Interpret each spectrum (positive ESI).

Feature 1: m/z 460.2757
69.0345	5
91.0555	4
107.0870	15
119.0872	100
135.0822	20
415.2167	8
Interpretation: No confident match or formula. RT 6.7 min.

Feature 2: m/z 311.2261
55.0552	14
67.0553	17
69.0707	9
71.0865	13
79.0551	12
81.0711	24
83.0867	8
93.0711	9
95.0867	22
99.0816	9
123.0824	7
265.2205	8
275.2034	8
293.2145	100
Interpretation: Main product ions: 95.0867 C7H11+, 81.0711 C6H9+, 67.0553 C5H7+. Level 4: C21H29NO+. RT 7.2 min.

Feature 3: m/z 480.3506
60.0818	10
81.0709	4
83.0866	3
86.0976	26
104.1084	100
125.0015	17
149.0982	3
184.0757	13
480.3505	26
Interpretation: Assigned ions: 104.1084 C5H14NO+, 86.0976 C5H12N+, 60.0818 C3H10N+. Ion formula C24H51NO6P+; adduct and structure open. Confidence 1.00. RT 7.4 min.

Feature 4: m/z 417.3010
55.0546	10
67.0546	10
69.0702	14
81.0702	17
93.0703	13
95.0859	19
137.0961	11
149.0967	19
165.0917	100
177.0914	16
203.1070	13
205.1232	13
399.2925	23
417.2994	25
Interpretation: Fragment formulas: 399.2925 C26H39O3+, 165.0917 C10H13O2+, 149.0967 C10H13O+. Ion formula C26H41O4+; adduct and structure open. Confidence 1.00. RT 7.9 min.

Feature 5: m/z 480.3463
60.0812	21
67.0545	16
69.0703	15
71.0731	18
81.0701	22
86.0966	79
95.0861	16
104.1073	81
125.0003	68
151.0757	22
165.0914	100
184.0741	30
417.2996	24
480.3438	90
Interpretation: Fragments: 165.0914 C10H13O2+, 125.0003 C2H6O4P+, 104.1073 C5H14NO+, 86.0966 C5H12N+. Likely formula C24H50NO6P ([M+H]+, ion C24H51NO6P+). Confidence 0.94. RT 8.0 min.

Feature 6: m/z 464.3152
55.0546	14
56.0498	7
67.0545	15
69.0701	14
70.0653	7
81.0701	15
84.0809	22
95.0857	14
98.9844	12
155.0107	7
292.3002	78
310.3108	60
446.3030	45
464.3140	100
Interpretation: Fragment formulas: 446.3030 C23H45NO5P+, 310.3108 C20H40NO+, 292.3002 C20H38N+, 84.0809 C5H10N+, 81.0701 C6H9+, 67.0545 C5H7+. Likely formula C23H46NO6P ([M+H]+, ion C23H47NO6P+). Class: Glycerophospholipids. Confidence 0.96. RT 8.0 min.
Possible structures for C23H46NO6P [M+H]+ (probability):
- CCCCCC=CCC=CCCCCCCCCNCCOP(=O)(O)OCC(O)CO (in silico), p=0.13
- other, p=0.87

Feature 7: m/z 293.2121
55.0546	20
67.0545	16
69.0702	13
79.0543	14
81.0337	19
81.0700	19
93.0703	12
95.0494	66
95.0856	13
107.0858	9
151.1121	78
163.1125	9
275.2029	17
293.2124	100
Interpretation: Main product ions: 275.2029 C18H27O2+, 151.1121 C10H15O+, 95.0494 C6H7O+, 81.0700 C6H9+, 81.0337 C5H5O+, 55.0546 C4H7+. Ion formula C18H29O3+; adduct and structure open. Confidence 1.00. RT 8.0 min.

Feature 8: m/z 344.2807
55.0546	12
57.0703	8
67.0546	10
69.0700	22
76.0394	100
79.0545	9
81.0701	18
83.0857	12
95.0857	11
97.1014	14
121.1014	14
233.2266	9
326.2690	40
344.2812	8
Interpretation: Fragment formulas: 326.2690 C19H36NO3+, 76.0394 C2H6NO2+, 69.0700 C5H9+. Ion formula C19H38NO4+; adduct and structure open. Confidence 1.00. RT 8.1 min.

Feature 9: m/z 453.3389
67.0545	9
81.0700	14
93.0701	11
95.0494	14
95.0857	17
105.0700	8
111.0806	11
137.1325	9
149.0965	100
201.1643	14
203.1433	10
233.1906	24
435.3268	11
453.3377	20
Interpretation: Main product ions: 233.1906 C16H25O+, 149.0965 C10H13O+, 95.0857 C7H11+. Ion formula C30H45O3+; adduct and structure open. Confidence 1.00. RT 8.1 min.

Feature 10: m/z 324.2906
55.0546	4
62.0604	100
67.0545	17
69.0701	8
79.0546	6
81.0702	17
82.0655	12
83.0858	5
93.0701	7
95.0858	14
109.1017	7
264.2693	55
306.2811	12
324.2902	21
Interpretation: Assigned ions: 264.2693 C18H34N+, 62.0604 C2H8NO+. NAE 18:2, C20H37NO2, [M+H]+; N-acylethanolamine by its class-specific fragments. Double-bond position and branching are not determined. RT 8.1 min.

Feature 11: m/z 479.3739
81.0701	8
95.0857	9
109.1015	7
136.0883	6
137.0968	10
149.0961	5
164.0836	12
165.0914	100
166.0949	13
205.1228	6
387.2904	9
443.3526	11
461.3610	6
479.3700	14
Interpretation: Fragments: 443.3526 C29H47O3+, 165.0914 C10H13O2+, 137.0968 C9H13O+, 109.1015 C8H13+, 95.0857 C7H11+, 81.0701 C6H9+. Likely formula C29H50O5 ([M+H]+, ion C29H51O5+). Confidence 0.97. RT 8.2 min.
Possible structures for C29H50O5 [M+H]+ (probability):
- Cc1c(C)c2c(c(C)c1O)CCC(C)(CCCC(C)CCCC(C)(O)CCC(O)C(C)(C)O)O2, p=0.30
- Cc1c(C)c2c(c(C)c1O)CCC(C)(CCCC(CO)CCCC(CO)CCCC(C)CO)O2, p=0.13
- CCC(O)C(O)CCC(C)(O)CCCC(C)CCCC1(C)CCc2c(C)c(O)c(C)c(C)c2O1, p=0.07
- other, p=0.50

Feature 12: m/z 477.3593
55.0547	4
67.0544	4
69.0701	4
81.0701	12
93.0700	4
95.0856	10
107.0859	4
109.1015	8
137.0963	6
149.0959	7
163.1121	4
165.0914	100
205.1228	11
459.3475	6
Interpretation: Assigned ions: 165.0914 C10H13O2+, 81.0701 C6H9+. Ion formula C29H49O5+; adduct and structure open. Confidence 1.00. RT 8.2 min.

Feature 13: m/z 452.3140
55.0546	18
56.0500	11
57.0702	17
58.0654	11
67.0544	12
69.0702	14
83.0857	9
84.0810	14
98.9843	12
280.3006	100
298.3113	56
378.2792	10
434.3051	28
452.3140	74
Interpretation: Peaks explained: 298.3113 C19H40NO+, 280.3006 C19H38N+. [M+H]+ of LPE O-17:1, C22H46NO6P. Confidence 0.96. RT 8.2 min.

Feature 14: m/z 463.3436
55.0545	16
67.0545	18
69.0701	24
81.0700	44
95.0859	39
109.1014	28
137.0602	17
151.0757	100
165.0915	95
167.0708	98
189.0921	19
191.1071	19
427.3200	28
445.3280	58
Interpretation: Fragment formulas: 167.0708 C9H11O3+, 151.0757 C9H11O2+. Ion formula C28H47O5+; adduct and structure open. Confidence 0.99. RT 8.2 min.

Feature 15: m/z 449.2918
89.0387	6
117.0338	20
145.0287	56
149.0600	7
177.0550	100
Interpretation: Fragment formulas: 177.0550 C10H9O3+, 145.0287 C9H5O2+, 117.0338 C8H5O+. Likely formula C26H40O6 ([M+H]+, ion C26H41O6+). Class: Cinnamic acids and derivatives. Confidence 1.00. RT 8.2 min.
Possible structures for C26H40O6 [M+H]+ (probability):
- 16-feruloyloxypalmitic acid, COc1cc(C=CC(=O)OCCCCCCCCCCCCCCCC(=O)O)ccc1O, p=0.48
- COC(=O)CCCCCCCCCCCCCCOC(=O)C=Cc1ccc(O)c(OC)c1 (in silico), p=0.03
- other, p=0.49

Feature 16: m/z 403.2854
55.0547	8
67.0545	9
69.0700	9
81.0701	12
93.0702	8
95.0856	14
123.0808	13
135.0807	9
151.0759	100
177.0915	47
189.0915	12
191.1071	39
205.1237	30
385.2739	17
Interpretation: Assigned ions: 385.2739 C25H37O3+, 205.1237 C13H17O2+, 191.1071 C12H15O2+, 177.0915 C11H13O2+, 151.0759 C9H11O2+, 95.0856 C7H11+. Ion formula C25H39O4+; adduct and structure open. Confidence 0.99. RT 8.3 min.

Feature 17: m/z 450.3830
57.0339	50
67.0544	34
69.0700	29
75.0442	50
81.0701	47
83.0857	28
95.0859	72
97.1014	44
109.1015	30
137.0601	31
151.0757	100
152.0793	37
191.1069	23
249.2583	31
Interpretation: Main product ions: 151.0757 C9H11O2+, 95.0859 C7H11+. Likely formula C24H48O6 ([M+NH4]+, ion C24H52NO6+). Confidence 0.94. RT 8.3 min.

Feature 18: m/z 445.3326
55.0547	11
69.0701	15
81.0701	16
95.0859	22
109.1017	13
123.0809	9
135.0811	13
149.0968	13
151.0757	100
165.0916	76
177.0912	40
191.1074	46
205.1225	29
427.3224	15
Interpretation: Fragments: 205.1225 C13H17O2+, 191.1074 C12H15O2+, 177.0912 C11H13O2+, 165.0916 C10H13O2+, 151.0757 C9H11O2+, 95.0859 C7H11+. Ion formula C28H45O4+; adduct and structure open. Confidence 1.00. RT 8.4 min.

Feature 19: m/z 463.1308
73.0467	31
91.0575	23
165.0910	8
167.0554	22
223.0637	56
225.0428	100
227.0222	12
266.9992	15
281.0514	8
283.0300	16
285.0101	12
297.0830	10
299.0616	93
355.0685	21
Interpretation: Assigned ions: 355.0685 C19H10F3N2O2+, 165.0910 C10H13O2+, 91.0575 C4H11S+. Ion formula C23H22F3N2O3S+; adduct and structure open. Confidence 0.92. RT 8.5 min.

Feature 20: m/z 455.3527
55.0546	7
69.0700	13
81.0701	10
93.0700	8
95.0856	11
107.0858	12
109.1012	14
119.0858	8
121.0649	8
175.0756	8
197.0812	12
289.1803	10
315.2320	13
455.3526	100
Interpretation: Fragments: 315.2320 C21H31O2+, 109.1012 C8H13+, 107.0858 C8H11+, 95.0856 C7H11+, 81.0701 C6H9+, 69.0700 C5H9+. Ion formula C30H47O3+; adduct and structure open. Confidence 1.00. RT 8.5 min.

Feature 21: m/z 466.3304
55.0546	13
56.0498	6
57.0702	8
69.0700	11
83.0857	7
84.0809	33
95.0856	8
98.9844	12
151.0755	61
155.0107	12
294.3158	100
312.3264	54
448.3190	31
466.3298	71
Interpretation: Peaks explained: 312.3264 C20H42NO+, 294.3158 C20H40N+, 151.0755 C9H11O2+. Likely formula C23H48NO6P ([M+H]+, ion C23H49NO6P+). Confidence 0.95. RT 8.5 min.

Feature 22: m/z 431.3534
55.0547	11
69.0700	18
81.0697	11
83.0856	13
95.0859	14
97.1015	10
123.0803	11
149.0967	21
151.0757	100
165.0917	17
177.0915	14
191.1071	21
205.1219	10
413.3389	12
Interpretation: Fragment formulas: 191.1071 C12H15O2+, 151.0757 C9H11O2+, 149.0967 C10H13O+, 69.0700 C5H9+. Ion formula C28H47O3+; adduct and structure open. Class: Prenol lipids. Confidence 1.00. RT 8.6 min.

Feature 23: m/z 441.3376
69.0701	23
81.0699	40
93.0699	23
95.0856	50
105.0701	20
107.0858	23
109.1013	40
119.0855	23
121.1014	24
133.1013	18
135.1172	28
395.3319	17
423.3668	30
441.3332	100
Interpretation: Assigned ions: 135.1172 C10H15+, 121.1014 C9H13+, 109.1013 C8H13+, 95.0856 C7H11+, 81.0699 C6H9+, 69.0701 C5H9+. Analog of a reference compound (C=C(C)C1CCC2(COC(C)=O)CCC3(C)C(CCC4C5(C)CCC(=O)C(C)(C)C5CCC43C)C12); mass difference -42.0470, -C3H6. Formula C29H44O3, [M+H]+. The formula is firmer than the structure. RT 8.6 min.

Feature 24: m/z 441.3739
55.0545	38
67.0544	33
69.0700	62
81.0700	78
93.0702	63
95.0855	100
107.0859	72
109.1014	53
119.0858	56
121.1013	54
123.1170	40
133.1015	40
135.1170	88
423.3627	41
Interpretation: Fragments: 135.1170 C10H15+, 107.0859 C8H11+, 95.0855 C7H11+, 81.0700 C6H9+. Ion formula C30H49O2+; adduct and structure open. Confidence 1.00. RT 8.6 min.

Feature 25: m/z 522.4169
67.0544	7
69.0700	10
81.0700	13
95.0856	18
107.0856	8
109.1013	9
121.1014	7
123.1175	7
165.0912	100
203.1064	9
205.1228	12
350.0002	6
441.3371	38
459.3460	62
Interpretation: Assigned ions: 459.3460 C29H47O4+, 441.3371 C29H45O3+, 205.1228 C13H17O2+, 165.0912 C10H13O2+, 95.0856 C7H11+, 81.0700 C6H9+. Likely formula C31H52O5 ([M+NH4]+, ion C31H56NO5+). Confidence 0.93. RT 8.6 min.

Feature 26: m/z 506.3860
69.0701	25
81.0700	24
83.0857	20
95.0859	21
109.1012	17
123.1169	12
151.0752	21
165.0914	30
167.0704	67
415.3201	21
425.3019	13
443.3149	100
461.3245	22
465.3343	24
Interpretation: Main product ions: 443.3149 C28H43O4+, 167.0704 C9H11O3+. Ion formula C30H52NO5+; adduct and structure open. Confidence 0.94. RT 8.7 min.

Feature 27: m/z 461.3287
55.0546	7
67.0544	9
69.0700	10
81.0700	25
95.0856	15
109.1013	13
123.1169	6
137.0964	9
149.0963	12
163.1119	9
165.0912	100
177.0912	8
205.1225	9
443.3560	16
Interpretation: Assigned ions: 165.0912 C10H13O2+, 149.0963 C10H13O+, 109.1013 C8H13+, 95.0856 C7H11+, 81.0700 C6H9+, 69.0700 C5H9+. Ion formula C28H45O5+; adduct and structure open. Confidence 0.99. RT 8.7 min.
Possible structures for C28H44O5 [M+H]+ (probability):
- Cc1c(C)c2c(c(C)c1OC(=O)CCC(=O)O)CCC(C)(CCCC(C)CCCC(C)C)O2, p=0.10
- Cc1c(C)c2c(c(C)c1O)CCC(C)(CCCC(C)CCCC(C)CCCC(=O)C(=O)O)O2 (in silico), p=0.04
- Cc1c(C)c(C(CC(=O)O)C(=O)O)c(C)c2c1OC(C)(CCCC(C)CCCC(C)C)CC2, p=0.04
- other, p=0.82

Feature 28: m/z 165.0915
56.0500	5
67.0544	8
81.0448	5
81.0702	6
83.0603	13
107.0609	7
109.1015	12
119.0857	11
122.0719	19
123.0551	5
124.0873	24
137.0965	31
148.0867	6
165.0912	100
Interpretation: Main product ions: 137.0965 C9H13O+, 119.0857 C9H11+, 109.1015 C8H13+. Ion formula C10H13O2+; adduct and structure open. May be an in-source fragment. Confidence 1.00. RT 8.7 min.

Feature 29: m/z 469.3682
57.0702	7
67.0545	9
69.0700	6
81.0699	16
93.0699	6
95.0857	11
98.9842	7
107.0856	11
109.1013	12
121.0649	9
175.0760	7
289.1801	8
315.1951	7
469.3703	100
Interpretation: Main product ions: 121.0649 C8H9O+, 109.1013 C8H13+, 107.0856 C8H11+, 95.0857 C7H11+, 81.0699 C6H9+, 67.0545 C5H7+. Ion formula C31H49O3+; adduct and structure open. Confidence 0.97. RT 8.8 min.

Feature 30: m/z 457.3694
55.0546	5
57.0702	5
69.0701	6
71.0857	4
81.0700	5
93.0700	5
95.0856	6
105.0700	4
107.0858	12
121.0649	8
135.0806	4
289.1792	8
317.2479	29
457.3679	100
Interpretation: Peaks explained: 317.2479 C21H33O2+, 289.1792 C18H25O3+, 107.0858 C8H11+. Ion formula C30H49O3+; adduct and structure open. Confidence 1.00. RT 8.9 min.

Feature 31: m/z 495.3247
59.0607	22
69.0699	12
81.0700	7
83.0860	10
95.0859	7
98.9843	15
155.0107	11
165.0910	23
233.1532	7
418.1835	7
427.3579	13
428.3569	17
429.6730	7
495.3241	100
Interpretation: Ion formula C30H48KO3+; adduct and structure open. This ion alone may not settle the call. Confidence 0.94. RT 8.9 min.

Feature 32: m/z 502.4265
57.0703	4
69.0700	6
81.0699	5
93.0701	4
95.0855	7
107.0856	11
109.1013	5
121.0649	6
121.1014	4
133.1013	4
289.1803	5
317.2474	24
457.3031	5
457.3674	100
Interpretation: Fragments: 457.3674 C30H49O3+, 317.2474 C21H33O2+, 107.0856 C8H11+. Ion formula C32H56NO3+; adduct and structure open. Confidence 0.92. RT 8.9 min.

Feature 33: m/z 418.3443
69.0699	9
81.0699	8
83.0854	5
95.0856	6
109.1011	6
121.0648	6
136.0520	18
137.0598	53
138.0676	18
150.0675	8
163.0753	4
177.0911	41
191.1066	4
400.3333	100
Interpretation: Peaks explained: 400.3333 C25H42N3O+, 177.0911 C11H13O2+, 137.0598 C8H9O2+, 95.0856 C7H11+, 81.0699 C6H9+, 69.0699 C5H9+. Formula C25H43N3O2 ([M+H]+), rings plus double bonds: 6. No structure assigned. RT 9.0 min.

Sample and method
Organism: Mus musculus
Mass spectrometer: Q Exactive
Dataset: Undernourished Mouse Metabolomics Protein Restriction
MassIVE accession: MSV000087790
